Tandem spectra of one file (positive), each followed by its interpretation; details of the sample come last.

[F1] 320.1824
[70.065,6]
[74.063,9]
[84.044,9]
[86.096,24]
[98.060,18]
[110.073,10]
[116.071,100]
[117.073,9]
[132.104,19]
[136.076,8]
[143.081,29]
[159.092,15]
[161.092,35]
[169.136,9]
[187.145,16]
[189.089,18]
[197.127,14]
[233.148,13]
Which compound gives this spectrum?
C13H26N3O6+; most likely C13H25N3O6 as [M+H]+. No structure assigned. Confidence 0.98. It comes off at 47 s.
Peak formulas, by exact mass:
189.089 C7H13N2O4+
187.145 C9H19N2O2+
161.092 C6H13N2O3+
159.092 C10H11N2+
143.081 C6H11N2O2+
136.076 C8H10NO+
132.104 C6H14NO2+
116.071 C5H10NO2+
110.073 C5H8N3+
98.060 C5H8NO+
86.096 C5H12N+
84.044 C4H6NO+
70.065 C4H8N+
Possible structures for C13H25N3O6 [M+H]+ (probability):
Ser-Thr-Ile, CCC(C)C(NC(=O)C(NC(=O)C(N)CO)C(C)O)C(=O)O: 0.11
Ser-Thr-Leu, CC(C)CC(NC(=O)C(NC(=O)C(N)CO)C(C)O)C(=O)O: 0.10
other: 0.79

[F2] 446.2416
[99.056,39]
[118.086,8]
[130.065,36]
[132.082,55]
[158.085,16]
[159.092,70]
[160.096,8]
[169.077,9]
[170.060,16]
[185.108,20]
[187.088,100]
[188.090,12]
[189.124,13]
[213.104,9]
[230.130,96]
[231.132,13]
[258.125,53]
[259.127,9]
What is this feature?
C22H32N5O5+; most likely C22H31N5O5 as [M+H]+. No structure assigned. Confidence 0.99. It comes off at 196 s.
Peak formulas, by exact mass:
258.125 C14H16N3O2+
230.130 C13H16N3O+
213.104 C13H13N2O+
189.124 C8H17N2O3+
187.088 C11H11N2O+
185.108 C12H13N2+
170.060 C11H8NO+
169.077 C11H9N2+
159.092 C10H11N2+
132.082 C9H10N+
130.065 C9H8N+
118.086 C5H12NO2+
99.056 C4H7N2O+
Possible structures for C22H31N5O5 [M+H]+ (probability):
CC(N)C(=O)NC(Cc1c[nH]c2ccccc12)C(=O)NC(C)C(=O)NC(C(=O)O)C(C)C (in silico): 0.21
other: 0.79

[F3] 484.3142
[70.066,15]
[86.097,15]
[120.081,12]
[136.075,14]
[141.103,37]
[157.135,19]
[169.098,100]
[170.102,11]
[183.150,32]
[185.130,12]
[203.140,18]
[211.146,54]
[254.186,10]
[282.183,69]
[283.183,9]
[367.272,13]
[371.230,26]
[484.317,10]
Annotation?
C23H42N5O6+; most likely C23H41N5O6 as [M+H]+. No structure assigned. Class: Polypeptides. Confidence 0.97. It comes off at 191 s.
Peak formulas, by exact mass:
484.317 precursor
371.230 C17H31N4O5+
367.272 C19H35N4O3+
282.183 C14H24N3O3+
211.146 C11H19N2O2+
203.140 C9H19N2O3+
185.130 C9H17N2O2+
183.150 C10H19N2O+
169.098 C8H13N2O2+
157.135 C8H17N2O+
141.103 C7H13N2O+
86.097 C5H12N+
70.066 C4H8N+

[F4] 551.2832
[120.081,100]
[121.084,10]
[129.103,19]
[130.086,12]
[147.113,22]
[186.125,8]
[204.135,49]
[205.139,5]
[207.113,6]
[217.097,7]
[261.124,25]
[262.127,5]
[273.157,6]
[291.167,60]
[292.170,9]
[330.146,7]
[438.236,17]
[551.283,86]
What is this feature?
C25H39N6O8+; most likely C25H38N6O8 as [M+H]+. No structure assigned. Class: Polypeptides. Confidence 0.98. It comes off at 128 s.
Peak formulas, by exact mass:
551.283 precursor
438.236 C20H32N5O6+
330.146 C17H20N3O4+
291.167 C11H23N4O5+
273.157 C11H21N4O4+
261.124 C14H17N2O3+
217.097 C12H13N2O2+
207.113 C11H15N2O2+
204.135 C8H18N3O3+
186.125 C8H16N3O2+
147.113 C6H15N2O2+
130.086 C6H12NO2+
Possible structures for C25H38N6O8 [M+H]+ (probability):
CC(=O)NC(C)C(=O)NC(Cc1ccccc1)C(=O)NC(CO)C(=O)NCC(=O)NC(CCCCN)C(=O)O (in silico): 0.23
other: 0.77

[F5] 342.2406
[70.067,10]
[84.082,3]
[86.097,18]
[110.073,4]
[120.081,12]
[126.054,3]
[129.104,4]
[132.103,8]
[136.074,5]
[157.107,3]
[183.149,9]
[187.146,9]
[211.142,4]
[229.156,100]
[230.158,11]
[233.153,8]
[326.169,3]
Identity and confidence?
Tentative: diprotin A (C17H31N3O4, [M+H]+), CCC(C)C(N)C(=O)N1CCCC1C(=O)NC(C(=O)O)C(C)CC, or a close isomer. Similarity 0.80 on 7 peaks. It comes off at 183 s.
Peak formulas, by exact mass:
229.156 C11H21N2O3+
183.149 C10H19N2O+
132.103 C6H14NO2+
86.097 C5H12N+

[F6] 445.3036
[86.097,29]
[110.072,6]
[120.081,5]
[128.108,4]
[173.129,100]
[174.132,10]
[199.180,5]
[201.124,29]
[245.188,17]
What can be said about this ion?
C21H41N4O6+; most likely C21H40N4O6 as [M+H]+. No structure assigned. Confidence 0.97. It comes off at 223 s.
Peak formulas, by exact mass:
245.188 C12H25N2O3+
201.124 C9H17N2O3+
199.180 C11H23N2O+
173.129 C8H17N2O2+
128.108 C7H14NO+
110.072 C5H8N3+
86.097 C5H12N+

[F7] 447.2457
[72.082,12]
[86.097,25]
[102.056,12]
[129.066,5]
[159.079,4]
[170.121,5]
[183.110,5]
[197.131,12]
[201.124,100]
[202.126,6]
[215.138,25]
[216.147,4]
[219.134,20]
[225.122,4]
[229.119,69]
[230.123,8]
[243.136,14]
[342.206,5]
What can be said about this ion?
C19H35N4O8+; most likely C19H34N4O8 as [M+H]+. No structure assigned. Confidence 0.98. It comes off at 93 s.
Peak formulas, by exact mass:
342.206 C16H28N3O5+
243.136 C11H19N2O4+
229.119 C10H17N2O4+
219.134 C9H19N2O4+
201.124 C9H17N2O3+
197.131 C10H17N2O2+
183.110 C4H15N4O4+
129.066 C5H9N2O2+
102.056 C4H8NO2+
86.097 C5H12N+
72.082 C4H10N+
Possible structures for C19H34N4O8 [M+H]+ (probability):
CC(C)CC(NC(=O)C(CCC(=O)O)NC(=O)C(N)C(C)C)C(=O)NC(CO)C(=O)O (in silico): 0.12
CCC(C)C(NC(=O)C(CCC(=O)O)NC(=O)C(N)C(C)C)C(=O)NC(CO)C(=O)O (in silico): 0.05
other: 0.83

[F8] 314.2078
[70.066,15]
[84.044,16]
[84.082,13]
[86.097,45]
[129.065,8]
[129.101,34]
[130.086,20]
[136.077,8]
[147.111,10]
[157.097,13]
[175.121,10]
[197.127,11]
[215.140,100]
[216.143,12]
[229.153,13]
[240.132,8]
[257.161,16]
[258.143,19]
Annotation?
C15H28N3O4+; most likely C15H27N3O4 as [M+H]+. No structure assigned. Confidence 0.92. It comes off at 87 s.
Peak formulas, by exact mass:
215.140 C10H19N2O3+ loss of C5H9NO
157.097 C7H13N2O2+
136.077 C8H10NO+
130.086 C6H12NO2+
129.065 C5H9N2O2+
86.097 C5H12N+
84.082 C5H10N+
84.044 C4H6NO+
70.066 C4H8N+
Possible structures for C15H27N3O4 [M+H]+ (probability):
Val-Pro-Val, CC(C)C(N)C(=O)N1CCCC1C(=O)NC(C(=O)O)C(C)C: 0.21
Pro-Val-Val, CC(C)C(NC(=O)C(NC(=O)C1CCCN1)C(C)C)C(=O)O: 0.06
other: 0.73

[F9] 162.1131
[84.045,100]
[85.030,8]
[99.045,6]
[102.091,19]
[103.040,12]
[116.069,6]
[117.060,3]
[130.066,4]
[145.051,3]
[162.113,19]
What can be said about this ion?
The ion is C7H16NO3+. Confidence 1.00. It comes off at 16 s.
Peak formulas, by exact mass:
162.113 precursor
103.040 C4H7O3+ loss of C3H9N
102.091 C5H12NO+ loss of C2H4O2
99.045 C5H7O2+ loss of C2H9NO
85.030 C4H5O2+ loss of C3H11NO
84.045 C4H6NO+ loss of C3H10O2
Possible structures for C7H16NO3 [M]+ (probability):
Carnitine, C[N+](C)(C)CC(O)CC(=O)O: 0.24
other: 0.76

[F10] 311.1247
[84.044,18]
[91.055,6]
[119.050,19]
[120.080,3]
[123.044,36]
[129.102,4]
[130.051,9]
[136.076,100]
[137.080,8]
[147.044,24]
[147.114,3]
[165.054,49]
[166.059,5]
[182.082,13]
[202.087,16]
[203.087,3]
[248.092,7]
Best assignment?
C14H18N2O6, seen as [M+H]+. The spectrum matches Glutamyltyrosine, NC(CCC(=O)NC(Cc1ccc(O)cc1)C(=O)O)C(=O)O (MSI level 2). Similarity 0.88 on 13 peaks. It comes off at 34 s.
Peak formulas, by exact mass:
248.092 C13H14NO4+ loss of CH5NO2
202.087 C12H12NO2+
182.082 C9H12NO3+
165.054 C9H9O3+
147.044 C9H7O2+
136.076 C8H10NO+ tyrosine immonium
130.051 C5H8NO3+
123.044 C7H7O2+
119.050 C8H7O+
91.055 C7H7+ benzyl/tropylium
84.044 C4H6NO+

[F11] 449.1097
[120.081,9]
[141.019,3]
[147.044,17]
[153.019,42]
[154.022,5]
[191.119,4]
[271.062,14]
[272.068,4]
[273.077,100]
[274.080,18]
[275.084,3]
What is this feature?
The ion is C21H21O11+. Confidence 0.98. It comes off at 214 s.
Peak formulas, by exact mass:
273.077 C15H13O5+
271.062 C15H11O5+
153.019 C7H5O4+
147.044 C9H7O2+

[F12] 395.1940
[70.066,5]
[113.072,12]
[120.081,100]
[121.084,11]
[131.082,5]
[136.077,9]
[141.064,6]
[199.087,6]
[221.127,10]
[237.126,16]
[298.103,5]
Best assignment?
C18H27N4O6+; most likely C18H26N4O6 as [M+H]+. No structure assigned. Confidence 0.99. It comes off at 88 s.
Peak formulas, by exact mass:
298.103 C12H16N3O6+ loss of C6H11N
237.126 C12H17N2O3+
199.087 C12H11N2O+
136.077 C8H10NO+
131.082 C5H11N2O2+
113.072 C5H9N2O+
70.066 C4H8N+
Possible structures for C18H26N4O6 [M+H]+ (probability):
CC(NC(=O)C(Cc1ccccc1)NC(=O)C(NC(=O)CN)C(C)O)C(=O)O (in silico): 0.20
other: 0.80

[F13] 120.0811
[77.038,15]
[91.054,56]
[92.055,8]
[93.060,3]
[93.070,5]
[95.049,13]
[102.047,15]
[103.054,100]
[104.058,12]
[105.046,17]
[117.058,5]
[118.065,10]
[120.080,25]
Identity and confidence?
The ion is C8H10N+. Possibly formed in the source. Confidence 1.00. It comes off at 31 s.
Peak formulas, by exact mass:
103.054 C8H7+ loss of NH3
93.070 C7H9+ loss of HCN
91.054 C7H7+ loss of CH3N
77.038 C6H5+ loss of C2H5N

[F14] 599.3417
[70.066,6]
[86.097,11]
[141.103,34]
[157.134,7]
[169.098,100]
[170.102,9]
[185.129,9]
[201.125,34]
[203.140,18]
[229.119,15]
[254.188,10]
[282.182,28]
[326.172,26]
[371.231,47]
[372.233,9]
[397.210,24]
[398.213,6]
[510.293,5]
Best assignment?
C27H47N6O9+; most likely C27H46N6O9 as [M+H]+. No structure assigned. Class: Polypeptides. Confidence 0.99. It comes off at 200 s.
Peak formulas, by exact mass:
510.293 C24H40N5O7+ loss of C3H7NO2
326.172 C15H24N3O5+
282.182 C14H24N3O3+
254.188 C13H24N3O2+
203.140 C9H19N2O3+
201.125 C9H17N2O3+
185.129 C9H17N2O2+
169.098 C8H13N2O2+
157.134 C8H17N2O+
141.103 C7H13N2O+
86.097 C5H12N+
70.066 C4H8N+

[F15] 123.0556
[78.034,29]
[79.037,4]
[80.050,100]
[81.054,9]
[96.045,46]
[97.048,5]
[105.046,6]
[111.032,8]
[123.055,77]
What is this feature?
Nicotinamide, NC(=O)c1cccnc1; C6H6N2O, [M+H]+. No standard was run. Confidence 0.91. It comes off at 19 s.
Peak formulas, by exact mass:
123.055 precursor
105.046 C6H5N2+ loss of H2O
96.045 C5H6NO+ loss of HCN
80.050 C5H6N+ loss of HNCO
78.034 C5H4N+ loss of CH3NO
Possible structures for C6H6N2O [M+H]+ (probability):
Nicotinamide, NC(=O)c1cccnc1: 0.91
other: 0.09

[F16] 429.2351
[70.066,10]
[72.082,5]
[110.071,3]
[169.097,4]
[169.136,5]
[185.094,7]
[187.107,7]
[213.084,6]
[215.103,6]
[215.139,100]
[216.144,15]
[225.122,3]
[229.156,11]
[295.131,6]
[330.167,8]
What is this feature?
C19H33N4O7+; most likely C19H32N4O7 as [M+H]+. No structure assigned. Class: Polypeptides. Confidence 1.00. It comes off at 110 s.
Peak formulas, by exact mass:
330.167 C14H24N3O6+ loss of C5H9NO
295.131 C14H19N2O5+
229.156 C11H21N2O3+
215.139 C10H19N2O3+
215.103 C9H15N2O4+
213.084 C4H13N4O6+
187.107 C8H15N2O3+
185.094 C8H13N2O3+
169.136 C9H17N2O+
169.097 C8H13N2O2+
72.082 C4H10N+
70.066 C4H8N+
Possible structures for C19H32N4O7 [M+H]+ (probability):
CC(C)C(N)C(=O)NC(CC(=O)O)C(=O)N1CCCC1C(=O)NC(C(=O)O)C(C)C (in silico): 0.16
other: 0.84

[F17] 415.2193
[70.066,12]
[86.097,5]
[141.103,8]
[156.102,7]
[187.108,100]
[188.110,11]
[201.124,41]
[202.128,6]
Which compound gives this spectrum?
C18H31N4O7+; most likely C18H30N4O7 as [M+H]+. No structure assigned. Confidence 0.99. It comes off at 118 s.
Peak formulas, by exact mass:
201.124 C9H17N2O3+
187.108 C8H15N2O3+
156.102 C8H14NO2+
141.103 C7H13N2O+
86.097 C5H12N+
70.066 C4H8N+
Possible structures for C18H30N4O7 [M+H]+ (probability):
CCC(C)C(NC(=O)C(N)CC(=O)O)C(=O)N1CCCC1C(=O)NC(C)C(=O)O (in silico): 0.08
CC(C)CC(NC(=O)C(N)CC(=O)O)C(=O)N1CCCC1C(=O)NC(C)C(=O)O (in silico): 0.04
other: 0.88

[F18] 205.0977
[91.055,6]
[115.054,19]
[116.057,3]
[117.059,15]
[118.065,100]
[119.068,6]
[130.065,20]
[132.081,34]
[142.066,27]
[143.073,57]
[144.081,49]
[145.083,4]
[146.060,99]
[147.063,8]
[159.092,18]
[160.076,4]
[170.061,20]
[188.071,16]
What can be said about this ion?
C11H12N2O2, seen as [M+H]+. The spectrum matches Tryptophan, NC(Cc1c[nH]c2ccccc12)C(=O)O (MSI level 2). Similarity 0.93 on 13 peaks. It comes off at 56 s.
Peak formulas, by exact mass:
188.071 C11H10NO2+ loss of NH3
170.061 C11H8NO+ loss of H2O + NH3
159.092 C10H11N2+ tryptophan immonium
146.060 C9H8NO+ loss of C2H5NO
144.081 C10H10N+ loss of CH3NO2
142.066 C10H8N+ loss of CH5NO2
132.081 C9H10N+ loss of C2H3NO2
130.065 C9H8N+ indolylmethyl (quinolinium)
118.065 C8H8N+ loss of C3H5NO2
115.054 C9H7+ loss of C2H6N2O2
91.055 C7H7+

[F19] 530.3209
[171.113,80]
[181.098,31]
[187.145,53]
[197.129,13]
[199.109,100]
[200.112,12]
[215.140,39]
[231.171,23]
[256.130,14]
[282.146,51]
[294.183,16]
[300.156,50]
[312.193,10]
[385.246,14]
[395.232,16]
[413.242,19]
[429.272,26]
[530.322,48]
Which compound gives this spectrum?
C24H44N5O8+; most likely C24H43N5O8 as [M+H]+. No structure assigned. Class: Polypeptides. Confidence 0.98. It comes off at 186 s.
Peak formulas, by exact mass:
530.322 precursor
429.272 C20H37N4O6+
413.242 C19H33N4O6+
395.232 C19H31N4O5+
385.246 C18H33N4O5+
312.193 C15H26N3O4+
300.156 C13H22N3O5+
294.183 C15H24N3O3+
282.146 C13H20N3O4+
256.130 C11H18N3O4+
231.171 C11H23N2O3+
215.140 C10H19N2O3+
199.109 C9H15N2O3+
197.129 C10H17N2O2+
187.145 C9H19N2O2+
181.098 C9H13N2O2+
171.113 C8H15N2O2+
Possible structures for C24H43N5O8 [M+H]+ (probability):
CC(C)CC(NC(=O)C(NC(=O)C1CCCN1C(=O)C(N)C(C)O)C(C)O)C(=O)NC(C(=O)O)C(C)C (in silico): 0.05
CCC(C)C(NC(=O)C(NC(=O)C1CCCN1C(=O)C(N)C(C)O)C(C)O)C(=O)NC(C(=O)O)C(C)C (in silico): 0.05
other: 0.90

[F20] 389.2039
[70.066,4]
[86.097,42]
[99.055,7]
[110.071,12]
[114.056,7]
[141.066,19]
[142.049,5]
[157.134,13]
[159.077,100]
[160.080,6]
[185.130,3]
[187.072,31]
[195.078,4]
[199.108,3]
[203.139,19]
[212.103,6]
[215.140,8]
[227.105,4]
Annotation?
C16H29N4O7+; most likely C16H28N4O7 as [M+H]+. No structure assigned. Confidence 0.98. It comes off at 57 s.
Peak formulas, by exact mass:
227.105 C10H15N2O4+
215.140 C10H19N2O3+
212.103 C9H14N3O3+
203.139 C9H19N2O3+
187.072 C7H11N2O4+
159.077 C6H11N2O3+
157.134 C8H17N2O+
141.066 C6H9N2O2+
114.056 C5H8NO2+
110.071 C5H8N3+
99.055 C4H7N2O+
86.097 C5H12N+
70.066 C4H8N+

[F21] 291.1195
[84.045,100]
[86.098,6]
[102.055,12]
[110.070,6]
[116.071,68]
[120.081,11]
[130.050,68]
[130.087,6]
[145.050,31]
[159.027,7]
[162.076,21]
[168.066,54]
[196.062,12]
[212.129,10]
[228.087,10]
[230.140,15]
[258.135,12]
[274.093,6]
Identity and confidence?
C11H19N2O7+; most likely C11H18N2O7 as [M+H]+. No structure assigned. Confidence 0.95. It comes off at 23 s.
Peak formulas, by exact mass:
274.093 C11H16NO7+ loss of NH3
228.087 C10H14NO5+ loss of CH5NO2
196.062 C9H10NO4+ loss of C2H9NO3
168.066 C8H10NO3+
162.076 C6H12NO4+
145.050 C6H9O4+
130.087 C6H12NO2+
130.050 C5H8NO3+
116.071 C5H10NO2+
102.055 C4H8NO2+
86.098 C5H12N+
84.045 C4H6NO+
Possible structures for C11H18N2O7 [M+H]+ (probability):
COC(=O)CCC(NC(=O)CCC(N)C(=O)O)C(=O)O (in silico): 0.15
NC(=O)CCC(NC(CCCC(=O)O)C(=O)O)C(=O)O: 0.06
other: 0.79

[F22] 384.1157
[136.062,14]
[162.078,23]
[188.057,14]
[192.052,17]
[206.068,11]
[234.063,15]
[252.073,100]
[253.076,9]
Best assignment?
Putatively S-N6-succinyladenosine (C14H17N5O8, [M+H]+): O1C(CO)C(O)C(O)C1n1cnc2c(NC(CC(=O)O)C(=O)O)ncnc21. It comes off at 42 s.

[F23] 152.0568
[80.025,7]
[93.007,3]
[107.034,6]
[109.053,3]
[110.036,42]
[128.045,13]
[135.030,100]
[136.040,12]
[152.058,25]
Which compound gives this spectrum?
guanine, C5H5N5O, [M+H]+, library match (level 2). SMILES Nc1nc(O)c2[nH]cnc2n1. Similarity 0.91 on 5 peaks. It comes off at 21 s.
Peak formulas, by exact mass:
152.058 precursor
135.030 C5H3N4O+ loss of NH3
110.036 C4H4N3O+ loss of CH2N2
109.053 C4H5N4+ loss of HNCO

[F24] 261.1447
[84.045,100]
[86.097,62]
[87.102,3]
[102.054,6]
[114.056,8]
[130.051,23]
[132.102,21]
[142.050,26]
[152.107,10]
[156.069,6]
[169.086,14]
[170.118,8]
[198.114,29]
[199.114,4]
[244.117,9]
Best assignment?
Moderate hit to gamma-Glutamylleucine, CC(C)CC(NC(=O)CCC(N)C(=O)O)C(=O)O; C11H20N2O5 as [M+H]+. The formula is firmer than the structure. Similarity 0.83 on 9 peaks. It comes off at 69 s.
Peak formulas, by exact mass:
198.114 C10H16NO3+ loss of CH5NO2
170.118 C9H16NO2+ loss of C2H5NO3
152.107 C9H14NO+
142.050 C6H8NO3+
132.102 C6H14NO2+
130.051 C5H8NO3+
86.097 C5H12N+
84.045 C4H6NO+

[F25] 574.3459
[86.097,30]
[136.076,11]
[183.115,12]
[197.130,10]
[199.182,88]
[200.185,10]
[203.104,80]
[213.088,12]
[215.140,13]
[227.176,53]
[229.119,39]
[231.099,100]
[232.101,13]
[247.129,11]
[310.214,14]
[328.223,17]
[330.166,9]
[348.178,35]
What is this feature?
C26H48N5O9+; most likely C26H47N5O9 as [M+H]+. No structure assigned. Confidence 0.99. It comes off at 184 s.
Peak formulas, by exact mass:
348.178 C14H26N3O7+
310.214 C16H28N3O3+
247.129 C10H19N2O5+
231.099 C9H15N2O5+
229.119 C10H17N2O4+
227.176 C12H23N2O2+
215.140 C10H19N2O3+
213.088 C9H13N2O4+
203.104 C8H15N2O4+
199.182 C11H23N2O+
197.130 C10H17N2O2+
183.115 C9H15N2O2+
136.076 C8H10NO+
86.097 C5H12N+

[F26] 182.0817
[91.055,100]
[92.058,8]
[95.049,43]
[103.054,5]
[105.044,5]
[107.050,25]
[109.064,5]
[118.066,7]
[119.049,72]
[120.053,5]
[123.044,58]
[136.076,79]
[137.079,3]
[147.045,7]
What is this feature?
[M+H]+, C9H11NO3, NC(Cc1ccc(O)cc1)C(=O)O, Tyrosine [level 2]. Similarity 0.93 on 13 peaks. It comes off at 21 s.
Peak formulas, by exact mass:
147.045 C9H7O2+ loss of H2O + NH3
136.076 C8H10NO+ tyrosine immonium
123.044 C7H7O2+ loss of C2H5NO
119.049 C8H7O+ loss of CH5NO2
118.066 C8H8N+ loss of CH2O2 + H2O
109.064 C7H9O+ loss of C2H3NO2
107.050 C7H7O+ hydroxybenzyl
103.054 C8H7+ loss of CH5NO3
95.049 C6H7O+ loss of C3H5NO2
91.055 C7H7+ benzyl/tropylium

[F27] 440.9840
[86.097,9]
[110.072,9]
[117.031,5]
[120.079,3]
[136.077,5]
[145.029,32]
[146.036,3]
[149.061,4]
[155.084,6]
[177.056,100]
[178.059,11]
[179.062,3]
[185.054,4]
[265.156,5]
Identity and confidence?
Not annotated. It comes off at 237 s.

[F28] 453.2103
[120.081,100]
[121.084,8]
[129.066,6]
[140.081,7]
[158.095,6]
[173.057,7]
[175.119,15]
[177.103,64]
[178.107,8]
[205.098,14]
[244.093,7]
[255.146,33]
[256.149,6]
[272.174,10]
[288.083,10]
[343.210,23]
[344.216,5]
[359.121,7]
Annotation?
Unassigned. It comes off at 145 s.

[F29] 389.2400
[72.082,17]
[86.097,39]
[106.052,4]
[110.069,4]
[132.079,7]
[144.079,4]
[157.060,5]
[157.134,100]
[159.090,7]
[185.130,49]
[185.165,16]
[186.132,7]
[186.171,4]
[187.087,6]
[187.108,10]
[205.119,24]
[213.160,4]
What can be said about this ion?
C17H33N4O6+; most likely C17H32N4O6 as [M+H]+. No structure assigned. Confidence 0.98. It comes off at 99 s.
Peak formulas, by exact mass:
213.160 C11H21N2O2+
205.119 C8H17N2O4+
187.108 C8H15N2O3+
187.087 C11H11N2O+
185.165 C10H21N2O+
185.130 C9H17N2O2+
157.134 C8H17N2O+
157.060 C6H9N2O3+
86.097 C5H12N+
72.082 C4H10N+

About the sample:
Species: Mus musculus
MS platform: impact
Preparation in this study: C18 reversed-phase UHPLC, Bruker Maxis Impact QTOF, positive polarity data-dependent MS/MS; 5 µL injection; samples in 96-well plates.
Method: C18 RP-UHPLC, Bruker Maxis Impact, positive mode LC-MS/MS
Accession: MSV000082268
